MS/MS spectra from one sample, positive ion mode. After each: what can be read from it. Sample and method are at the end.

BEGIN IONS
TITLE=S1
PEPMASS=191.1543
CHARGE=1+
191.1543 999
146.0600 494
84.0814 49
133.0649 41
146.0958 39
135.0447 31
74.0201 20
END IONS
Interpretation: Unknown. RT 114 s.

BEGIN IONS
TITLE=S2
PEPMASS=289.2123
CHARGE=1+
130.1227 999 C7H16NO+
84.0814 228 C5H10N+
289.2114 184 precursor
189.1024 155
112.1123 141 C7H14N+
86.0968 125 C5H12N+
129.1022 125 C6H13N2O+
72.0814 110 C4H10N+
70.0658 103 C4H8N+
101.0600 88 C5H9O2+
55.0551 82 C4H7+
211.0867 70
271.1079 61
116.0706 41 C5H10NO2+
END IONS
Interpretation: Formula C14H28N2O4 ([M+H]+), rings plus double bonds: 2. No structure assigned. RT 127 s.

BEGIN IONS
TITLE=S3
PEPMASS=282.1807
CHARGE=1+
165.1022 999 C9H13N2O+
84.0814 871 C5H10N+
282.1814 745 precursor
182.0814 593 C9H12NO3+
156.1017 519 C8H14NO2+
101.0600 488 C5H9O2+
246.1600 469 C14H20N3O+ loss of 2 H2O
135.0914 453 C8H11N2+
130.0864 373 C6H12NO2+
147.0915 339 C9H11N2+
264.1710 305 C14H22N3O2+ loss of H2O
70.0659 302 C4H8N+
55.0551 276 C4H7+
121.0764 266 C7H9N2+
END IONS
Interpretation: Composition C14H24N3O3+; not identified further. RT 45 s.

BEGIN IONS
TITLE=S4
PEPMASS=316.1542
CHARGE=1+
316.1548 999 precursor
216.1022 335 C13H14NO2+
101.0602 197 C5H9O2+
70.0658 180 C4H8N+
84.0812 180 C5H10N+
285.1349 165
299.1028 121
157.0974 113
55.0550 94 C4H7+
185.0826 82
86.0971 75 C5H12N+
229.1555 61
72.0815 51 C4H10N+
227.0811 45
END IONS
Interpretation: Composition C18H22NO4+; not identified further. RT 69 s.

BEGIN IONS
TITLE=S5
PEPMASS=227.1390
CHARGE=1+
227.1385 999 precursor
84.0813 719 C5H10N+
126.0551 309 C6H8NO2+
101.0601 157 C5H9O2+
209.1283 120 C11H17N2O2+ loss of H2O
108.0447 116 C6H6NO+
179.1178 97 C10H15N2O+ loss of CH4O2
55.0550 83 C4H7+
70.0658 79 C4H8N+
116.0708 62 C5H10NO2+
82.0656 57 C5H8N+
130.0864 52 C6H12NO2+ loss of C5H7NO
83.0497 45 C5H7O+
181.1334 39 C10H17N2O+ loss of CH2O2
END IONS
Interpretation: Composition C11H19N2O3+; not identified further. RT 26 s.

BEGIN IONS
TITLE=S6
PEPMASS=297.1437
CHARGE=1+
297.1447 999 precursor
84.0814 599 C5H10N+
70.0659 210 C4H8N+
179.0816 195 C9H11N2O2+
130.0865 194 C6H12NO2+
101.0603 160 C5H9O2+
86.0969 119 C5H12N+
279.1325 118
197.1281 110 C10H17N2O2+
55.0551 110 C4H7+
164.1060 108
179.1174 105 C10H15N2O+
120.0810 85 C8H10N+
192.1020 84 C11H14NO2+
END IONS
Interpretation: Composition C14H21N2O5+; not identified further. RT 35 s.

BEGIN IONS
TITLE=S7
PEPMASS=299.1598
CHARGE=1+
299.1601 999 precursor
101.0601 300 C5H9O2+
199.1077 248 C9H15N2O3+
209.1284 152 C11H17N2O2+ loss of C3H6O3
55.0550 148 C4H7+
163.0865 133 C9H11N2O+
83.0497 89 C5H7O+
109.0763 88 C6H9N2+
84.0814 87 C5H10N+
181.0969 82 C9H13N2O2+
136.0619 55
70.0658 51 C4H8N+
121.0762 50 C7H9N2+
86.0969 38 C5H12N+
END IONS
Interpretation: Level 4: C14H22N2O5 | [M+H]+. RT 18 s.

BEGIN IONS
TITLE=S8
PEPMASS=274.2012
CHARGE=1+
274.2021 999 precursor
84.0813 439 C5H10N+
116.0709 345 C5H10NO2+
70.0658 240 C4H8N+
256.1909 214 C14H26NO3+ loss of H2O
115.0869 140
196.1697 137 C12H22NO+ loss of C2H6O3
86.0969 127 C5H12N+
194.1897 101 C13H24N+ loss of CH4O4
72.0816 88 C4H10N+
56.0502 87 C3H6N+
55.0551 73 C4H7+
129.0604 73
204.1898 71
END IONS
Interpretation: Composition C14H28NO4+; not identified further. RT 59 s.
Candidates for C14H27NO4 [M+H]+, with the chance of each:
  2-(nonylamino)pentanedioic acid, CCCCCCCCCNC(CCC(=O)O)C(=O)O: 0.12
  CC1NC(CCCCCC(O)CC(=O)O)CCC1O (in silico): 0.04
  something else: 0.84

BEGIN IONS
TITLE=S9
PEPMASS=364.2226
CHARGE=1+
364.2256 999 precursor
167.1067 677 C10H15O2+
84.0813 463 C5H10N+
318.2182 192 C18H28N3O2+ loss of CH2O2
121.1014 162 C9H13+
70.0658 144 C4H8N+
156.0766 124 C6H10N3O2+
206.1022 123
130.0864 103 C6H12NO2+
110.0717 95 C5H8N3+
320.1988 90
86.0971 86 C5H12N+
116.0709 77 C5H10NO2+
129.1023 76 C6H13N2O+
END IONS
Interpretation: Tentative composition C19H30N3O4+. RT 37 s.

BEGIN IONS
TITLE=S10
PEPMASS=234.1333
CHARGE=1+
234.1337 999 precursor
84.0813 930 C5H10N+
138.0913 701 C8H12NO+ loss of C2H8O4
86.0970 680 C5H12N+
198.1124 422 C10H16NO3+ loss of 2 H2O
70.0658 301 C4H8N+
101.0600 282 C5H9O2+
130.0864 280 C6H12NO2+
116.0708 277 C5H10NO2+
72.0814 246 C4H10N+
162.1025 245
216.1227 240 C10H18NO4+ loss of H2O
95.0609 215
188.1277 205 C9H18NO3+ loss of CH2O2
END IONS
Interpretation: Ion C10H20NO5+, likely [M+H]+ of C10H19NO5; structure open. RT 23 s.

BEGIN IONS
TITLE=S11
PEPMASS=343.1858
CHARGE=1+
343.1867 999 precursor
84.0813 137 C5H10N+
243.1339 50 C11H19N2O4+
101.0601 47 C5H9O2+
70.0658 45 C4H8N+
165.1021 37 C9H13N2O+
130.0863 35 C6H12NO2+
265.1176 28
219.1125 25
55.0550 22 C4H7+
116.0710 18 C5H10NO2+
207.1129 17 C11H15N2O2+
129.1024 17 C6H13N2O+
72.0815 16 C4H10N+
END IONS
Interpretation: C16H27N2O6+ fits the precursor and fragments; [M+H]+ of C16H26N2O6. Structure not assigned. RT 24 s.

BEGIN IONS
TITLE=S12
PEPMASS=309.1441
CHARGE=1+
84.0814 999 C5H10N+
309.1437 617 precursor
245.1288 444 C14H17N2O2+ loss of CH2O2 + H2O
253.1551 357 C13H21N2O3+ loss of C2O2
70.0659 303 C4H8N+
86.0971 289 C5H12N+
130.0865 270 C6H12NO2+
129.1028 169 C6H13N2O+
148.1643 154
72.0814 152 C4H10N+
190.8831 150
251.9577 133
90.0714 116
69.0356 109
END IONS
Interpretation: Composition C15H21N2O5+; not identified further. RT 70 s.

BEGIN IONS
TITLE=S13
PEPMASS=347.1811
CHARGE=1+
188.0917 999 C8H14NO4+
84.0813 479 C5H10N+
74.0607 373 C3H8NO+
136.0616 308 C4H10NO4+
70.0658 240 C4H8N+
86.0969 240 C5H12N+
158.0812 170 C7H12NO3+
72.0815 165 C4H10N+
160.0968 144 C7H14NO3+
84.0449 115 C4H6NO+
170.0808 104 C8H12NO3+
130.0863 95 C6H12NO2+
87.0449 93 C4H7O2+
187.1079 91 C8H15N2O3+
END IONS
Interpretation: Level 4: C15H26N2O7 | [M+H]+. RT 125 s.

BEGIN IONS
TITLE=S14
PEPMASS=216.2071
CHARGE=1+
128.1071 999 C7H14NO+ loss of C4H12N2
72.0815 830 C4H10N+
216.2070 579 precursor
199.1805 462 C11H23N2O+ loss of NH3
84.0814 276 C5H10N+
170.0298 227
70.0658 175 C4H8N+
145.1335 127 C7H17N2O+ loss of C4H9N
116.0710 125
142.1226 121 C8H16NO+ loss of C3H10N2
188.0404 107
158.0811 97
84.9603 85
160.0453 73
END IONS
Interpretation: Ion C11H26N3O+, likely [M+H]+ of C11H25N3O; structure open. Class: Carboximidic acids and derivatives. RT 19 s.
Candidates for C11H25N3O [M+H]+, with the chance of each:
  CCCC(=O)NCCCNCCCCN (in silico): 0.11
  N-[3-(4-aminobutylamino)propyl]-2-methylpropanamide, CC(C)C(=O)NCCCNCCCCN (in silico): 0.04
  something else: 0.85

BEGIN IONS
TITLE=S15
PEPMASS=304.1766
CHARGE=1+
245.1283 999 C14H17N2O2+ loss of CH5N3
304.1768 966 precursor
84.0814 482 C5H10N+
217.1337 237 C13H17N2O+ loss of C2H5N3O
86.0970 230 C5H12N+
70.0658 221 C4H8N+
130.0866 181 C6H12NO2+
287.1492 160
159.1129 130 C7H15N2O2+
120.0812 116 C8H10N+
259.1640 102
98.0606 99 C5H8NO+
72.0815 98 C4H10N+
100.0762 90 C5H10NO+
END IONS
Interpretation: Ion C15H22N5O2+, likely [M+H]+ of C15H21N5O2; structure open. RT 42 s.
Candidates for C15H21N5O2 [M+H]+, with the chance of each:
  N=C(N)NCCCC1NC(=O)C(Cc2ccccc2)NC1=O: 0.46
  something else: 0.54

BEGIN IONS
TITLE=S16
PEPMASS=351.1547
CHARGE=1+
351.1550 999 precursor
84.0814 941 C5H10N+
70.0658 323 C4H8N+
86.0969 245 C5H12N+
130.0864 197 C6H12NO2+
333.1458 191 C17H21N2O5+ loss of H2O
72.0816 184 C4H10N+
110.0720 145
116.0710 143 C5H10NO2+
129.1023 141 C6H13N2O+
101.0601 107 C5H9O2+
122.0272 104
251.1033 99 C12H15N2O4+
122.0715 89
END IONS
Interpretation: Tentative composition C17H23N2O6+. RT 34 s.

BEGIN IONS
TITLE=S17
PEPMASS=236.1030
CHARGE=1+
236.1033 999 precursor
218.0925 813 C11H12N3O2+ loss of H2O
175.1231 136
148.1121 127 C10H14N+ loss of CN2O3
137.1073 120 C8H13N2+ loss of C3HNO3
101.0601 93 C5H9O2+
150.0665 88 C7H8N3O+ loss of C4H6O2
84.0813 81 C5H10N+
55.0551 50 C4H7+
158.0960 39
87.0447 36 C4H7O2+
219.0957 35
72.0815 35 C4H10N+
END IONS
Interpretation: Ion C11H14N3O3+, likely [M+H]+ of C11H13N3O3; structure open. RT 46 s.
Candidates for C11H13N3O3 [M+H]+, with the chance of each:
  4-[(2-oxo-1,3-dihydrobenzimidazol-5-yl)amino]butanoic acid, O=C(O)CCCNc1ccc2[nH]c(=O)[nH]c2c1: 0.37
  something else: 0.63

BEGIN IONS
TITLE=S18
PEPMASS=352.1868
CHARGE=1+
84.0814 999 C5H10N+
205.0974 608 C11H13N2O2+
334.1762 454 C17H24N3O4+ loss of H2O
352.1910 373 precursor
288.1700 341
70.0659 161 C4H8N+
86.0969 138 C5H12N+
315.1354 105
240.0950 99
130.0863 94 C6H12NO2+
223.1081 84 C11H15N2O3+
116.0702 76 C5H10NO2+
128.0709 75 C6H10NO2+
260.1746 66
END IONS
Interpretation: Composition C17H26N3O5+; not identified further. Class: Carboxylic acids and derivatives. RT 45 s.

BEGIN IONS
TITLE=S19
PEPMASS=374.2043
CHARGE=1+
84.0814 999 C5H10N+
86.0971 679 C5H12N+
132.0769 659 C4H10N3O2+
70.0659 476 C4H8N+
87.0560 455 C3H7N2O+
130.0864 446 C6H12NO2+
243.1096 418 C9H15N4O4+
84.0450 339 C4H6NO+
226.0830 329 C9H12N3O4+
115.0504 323 C4H7N2O2+
129.1022 304 C6H13N2O+
122.0714 289 C6H8N3+
72.0815 272 C4H10N+
209.0560 236
END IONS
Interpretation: Ion C15H28N5O6+, likely [M+H]+ of C15H27N5O6; structure open. Class: Polypeptides. RT 35 s.

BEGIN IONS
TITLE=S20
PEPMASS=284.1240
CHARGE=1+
84.0813 999 C5H10N+
221.0921 672 C11H13N2O3+ loss of CH5NO2
249.0868 618 C12H13N2O4+ loss of H2O + NH3
70.0659 360 C4H8N+
284.1262 331 precursor
203.0813 311 C11H11N2O2+ loss of CH7NO3
130.0866 266 C6H12NO2+
101.0598 205 C5H9O2+
154.0503 193 C7H8NO3+
267.0977 179 C12H15N2O5+ loss of NH3
55.0550 168 C4H7+
166.0323 156
86.0971 153 C5H12N+
267.1707 152
END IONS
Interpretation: Composition C12H18N3O5+; not identified further. Class: Carboxylic acids and derivatives. RT 38 s.

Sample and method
Source: Rattus norvegicus
Mass spectrometer: Q Exactive
Preparation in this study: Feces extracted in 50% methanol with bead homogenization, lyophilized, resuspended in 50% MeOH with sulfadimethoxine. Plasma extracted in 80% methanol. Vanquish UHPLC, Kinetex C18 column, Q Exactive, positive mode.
Strain: Sprague Dawley
Method: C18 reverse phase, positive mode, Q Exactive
Latitude and longitude as deposited: 42.06 N, 87.67 W
Material: feces
Treatment: control diet
Extract: methanol-water methanol-water (1:1)
Time: time point 1
Title: ONR Primary - Stool and Plasma
Keywords: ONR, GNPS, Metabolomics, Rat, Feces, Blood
